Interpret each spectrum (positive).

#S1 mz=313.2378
83.0856 26 C6H11+
95.0857 36 C7H11+
107.0858 14 C8H11+
109.1014 100 C8H13+
121.1012 15 C9H13+
123.1169 37 C9H15+
135.1169 19 C10H15+
143.1067 15
149.1325 20 C11H17+
151.1482 20 C11H19+
171.1016 14
231.2111 30 C17H27+
249.2219 16 C17H29O+
295.2272 22 C18H31O3+
Interpretation: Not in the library, but it fragments like Nephrosteranic acid (CCCCCCCCCCCC1OC(=O)C(C)C1C(=O)O) offset by +14.0157 = +CH2. Formula C18H32O4, [M+H]+. The formula is firmer than the structure. It comes off at 6.9 min.

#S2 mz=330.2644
83.0856 29 C6H11+
95.0858 40 C7H11+
109.1014 100 C8H13+
123.1169 46 C9H15+
125.0962 30 C8H13O+
130.0499 28
135.1168 31 C10H15+
148.0605 29
151.1482 26 C11H19+
231.2108 60 C17H27+
249.2209 27 C17H29O+
277.2161 29 C18H29O2+
295.2269 49 C18H31O3+
313.2372 37 C18H33O4+
Interpretation: Ion formula C18H36NO4+; adduct and structure open. It comes off at 6.9 min.

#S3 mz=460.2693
57.0702 5 C4H9+
69.0336 4 C4H5O+
74.0965 62 C4H12N+
97.0653 6 C6H9O+
99.0443 5 C5H7O2+
107.0858 5 C8H11+
111.0445 4
116.0528 5
119.0856 100 C9H11+
123.0807 5 C8H11O+
130.1590 13 C8H20N+
135.0803 25 C9H11O+
281.1400 4
415.2118 7 C23H28N4NaO2+
Interpretation: Formula only (level 4): C25H35N5O2, [M+Na]+. It comes off at 6.9 min.

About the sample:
Organism listed for the study: Cyanobacteria
MS platform: Q Exactive
Preparation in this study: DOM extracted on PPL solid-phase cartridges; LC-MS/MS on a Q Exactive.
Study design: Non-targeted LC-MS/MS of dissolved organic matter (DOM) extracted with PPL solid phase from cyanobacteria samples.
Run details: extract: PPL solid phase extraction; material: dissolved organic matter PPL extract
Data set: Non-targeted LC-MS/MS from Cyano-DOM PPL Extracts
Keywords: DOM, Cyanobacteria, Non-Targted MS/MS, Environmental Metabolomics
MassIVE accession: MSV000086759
